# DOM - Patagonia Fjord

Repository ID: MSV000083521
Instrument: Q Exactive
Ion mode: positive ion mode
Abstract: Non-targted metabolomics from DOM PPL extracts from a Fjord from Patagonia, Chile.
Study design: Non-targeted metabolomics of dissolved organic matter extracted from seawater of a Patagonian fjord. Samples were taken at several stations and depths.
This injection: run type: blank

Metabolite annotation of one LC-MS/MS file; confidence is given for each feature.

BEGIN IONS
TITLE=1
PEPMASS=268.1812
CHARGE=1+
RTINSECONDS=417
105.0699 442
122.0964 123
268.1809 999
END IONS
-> Likely formula C17H21N3 ([M+H]+, ion C17H22N3+). Class: Benzene and substituted derivatives.
Fragment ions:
268.1809: C17H22N3+ precursor
122.0964: C8H12N+
105.0699: C8H9+
Possible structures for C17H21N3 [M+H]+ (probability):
1,2-bis(2-phenylethyl)guanidine, NC(=NCCc1ccccc1)NCCc1ccccc1: 15%
none of these: 85%

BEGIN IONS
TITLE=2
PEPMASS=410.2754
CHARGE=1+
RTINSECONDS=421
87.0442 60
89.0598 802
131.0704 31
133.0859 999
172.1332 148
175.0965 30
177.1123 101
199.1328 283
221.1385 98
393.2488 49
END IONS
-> Ion formula probably C19H40NO8+.
Fragment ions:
393.2488: C19H37O8+ (NH3 lost)
221.1385: C10H21O5+
199.1328: C11H19O3+
177.1123: C8H17O4+
172.1332: C9H18NO2+
133.0859: C6H13O3+
89.0598: C4H9O2+
87.0442: C4H7O2+

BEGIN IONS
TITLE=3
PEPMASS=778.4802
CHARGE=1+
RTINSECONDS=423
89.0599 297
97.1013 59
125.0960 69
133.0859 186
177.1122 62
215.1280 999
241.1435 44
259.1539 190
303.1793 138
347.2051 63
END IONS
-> Likely formula C35H68O17 ([M+NH4]+, ion C35H72NO17+).
Fragment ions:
347.2051: C17H31O7+
303.1793: C15H27O6+
259.1539: C13H23O5+
241.1435: C13H21O4+
215.1280: C11H19O4+
177.1122: C8H17O4+
133.0859: C6H13O3+
125.0960: C8H13O+
97.1013: C7H13+
89.0599: C4H9O2+
Possible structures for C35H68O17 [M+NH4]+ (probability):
O=C(O)CCCCCCCC(=O)OCCOCCOCCOCCOCCOCCOCCOCCOCCOCCOCCOCCOCCO (in silico): 22%
none of these: 78%

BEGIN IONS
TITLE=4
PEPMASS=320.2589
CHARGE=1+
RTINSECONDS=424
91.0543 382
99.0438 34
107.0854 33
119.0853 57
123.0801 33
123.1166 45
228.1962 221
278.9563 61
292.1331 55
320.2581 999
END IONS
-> Likely formula C20H34NO2 ([M]+, ion C20H34NO2+).
Fragment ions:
320.2581: C20H34NO2+ precursor
228.1962: C13H26NO2+ (C7H8 lost)
123.1166: C9H15+
123.0801: C8H11O+
119.0853: C9H11+
107.0854: C8H11+
99.0438: C5H7O2+
91.0543: C7H7+
Possible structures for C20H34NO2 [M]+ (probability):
C[N+](C)(CCCCCCCCCCC(=O)O)Cc1ccccc1 (in silico): 21%
none of these: 79%

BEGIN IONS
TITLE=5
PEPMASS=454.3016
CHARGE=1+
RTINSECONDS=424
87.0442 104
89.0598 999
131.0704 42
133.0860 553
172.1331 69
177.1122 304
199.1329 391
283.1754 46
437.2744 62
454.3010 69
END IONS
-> The ion is C21H44NO9+.
Fragment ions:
454.3010: C21H44NO9+ precursor
437.2744: C21H41O9+ (NH3 lost)
283.1754: C12H27O7+
199.1329: C11H19O3+
177.1122: C8H17O4+
172.1331: C9H18NO2+
133.0860: C6H13O3+
131.0704: C6H11O3+
89.0598: C4H9O2+
87.0442: C4H7O2+

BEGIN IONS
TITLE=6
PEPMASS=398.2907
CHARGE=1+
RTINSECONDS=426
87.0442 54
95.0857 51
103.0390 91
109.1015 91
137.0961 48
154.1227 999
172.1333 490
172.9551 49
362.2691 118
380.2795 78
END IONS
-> Likely formula C22H39NO5 ([M+H]+, ion C22H40NO5+). Class: Fatty Acyls.
Fragment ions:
380.2795: C22H38NO4+ (H2O lost)
362.2691: C22H36NO3+ (2 H2O lost)
172.1333: C9H18NO2+
154.1227: C9H16NO+
137.0961: C9H13O+
109.1015: C8H13+
103.0390: C4H7O3+
95.0857: C7H11+
87.0442: C4H7O2+
Possible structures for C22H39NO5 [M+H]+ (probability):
O=C(O)CCCCCCCCCCCC(=O)NCC1(CC(=O)O)CCCCC1 (in silico): 10%
none of these: 90%

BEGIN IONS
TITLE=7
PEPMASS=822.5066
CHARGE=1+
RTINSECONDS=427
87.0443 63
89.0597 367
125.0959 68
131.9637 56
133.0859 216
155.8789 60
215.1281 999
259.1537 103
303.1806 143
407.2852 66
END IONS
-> Likely formula C37H72O18 ([M+NH4]+, ion C37H76NO18+).
Fragment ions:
303.1806: C15H27O6+
259.1537: C13H23O5+
215.1281: C11H19O4+
133.0859: C6H13O3+
125.0959: C8H13O+
89.0597: C4H9O2+
87.0443: C4H7O2+
Possible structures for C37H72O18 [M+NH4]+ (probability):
O=C(O)CCCCCCCC(=O)OCCOCCOCCOCCOCCOCCOCCOCCOCCOCCOCCOCCOCCOCCO (in silico): 17%
none of these: 83%

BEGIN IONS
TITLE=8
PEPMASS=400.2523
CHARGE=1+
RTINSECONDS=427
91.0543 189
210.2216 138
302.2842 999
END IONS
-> Ion formula probably C21H38NO4S+.
Fragment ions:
302.2842: C21H36N+ (H2O4S lost)
210.2216: C14H28N+
91.0543: C7H7+

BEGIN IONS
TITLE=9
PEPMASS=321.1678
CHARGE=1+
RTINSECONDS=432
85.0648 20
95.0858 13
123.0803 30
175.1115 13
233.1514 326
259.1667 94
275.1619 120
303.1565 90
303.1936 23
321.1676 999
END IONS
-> Likely formula C16H26O5 ([M+Na]+, ion C16H26NaO5+).
Fragment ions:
321.1676: C16H26NaO5+ precursor
303.1565: C16H24NaO4+ (H2O lost)
275.1619: C15H24NaO3+ (CH2O2 lost)
259.1667: C15H24NaO2+ (CH2O3 lost)
233.1514: C13H22NaO2+ (C3H4O3 lost)
175.1115: C12H15O+
123.0803: C8H11O+
95.0858: C7H11+
85.0648: C5H9O+
Possible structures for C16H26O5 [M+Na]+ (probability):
CC1CCC2(C)C(C)C(O)OC3OC4(C)CCC1C32OO4: 13%
CC1CCC2C(C)C(O)OC3OC4(C)CCC1C32COO4: 7%
CC1CCC2C(C)C(O)OC3OC4(C)CCCC1C32OO4: 3%
none of these: 77%

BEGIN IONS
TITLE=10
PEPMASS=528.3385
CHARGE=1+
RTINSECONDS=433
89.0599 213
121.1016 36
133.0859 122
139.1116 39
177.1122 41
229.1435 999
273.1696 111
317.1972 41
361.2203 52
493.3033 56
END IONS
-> Likely formula C24H46O11 ([M+NH4]+, ion C24H50NO11+).
Fragment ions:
273.1696: C14H25O5+
229.1435: C12H21O4+
177.1122: C8H17O4+
133.0859: C6H13O3+
89.0599: C4H9O2+

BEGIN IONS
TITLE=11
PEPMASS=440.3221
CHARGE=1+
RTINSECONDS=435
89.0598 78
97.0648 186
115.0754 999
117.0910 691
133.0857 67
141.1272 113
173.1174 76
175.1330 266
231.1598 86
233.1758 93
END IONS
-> Likely formula C21H42O8 ([M+NH4]+, ion C21H46NO8+). Class: Organooxygen compounds.
Fragment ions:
233.1758: C12H25O4+
231.1598: C12H23O4+
175.1330: C9H19O3+
173.1174: C9H17O3+
141.1272: C9H17O+
133.0857: C6H13O3+
117.0910: C6H13O2+
115.0754: C6H11O2+
97.0648: C6H9O+
89.0598: C4H9O2+
Possible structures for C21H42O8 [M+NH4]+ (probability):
CC(O)COC(C)COC(C)COC(C)COC(C)COC(C)COCC1CO1 (in silico): 13%
none of these: 87%

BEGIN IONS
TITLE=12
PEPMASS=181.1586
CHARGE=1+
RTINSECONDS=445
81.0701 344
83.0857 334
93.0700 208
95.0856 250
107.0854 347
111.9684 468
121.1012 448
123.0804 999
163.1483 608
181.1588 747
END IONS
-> The ion is C12H21O+.
Fragment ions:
181.1588: C12H21O+ precursor
163.1483: C12H19+ (H2O lost)
123.0804: C8H11O+ (C4H10 lost)
121.1012: C9H13+ (C3H8O lost)
107.0854: C8H11+ (C4H10O lost)
95.0856: C7H11+ (C5H10O lost)
93.0700: C7H9+ (C5H12O lost)
83.0857: C6H11+ (C6H10O lost)
81.0701: C6H9+
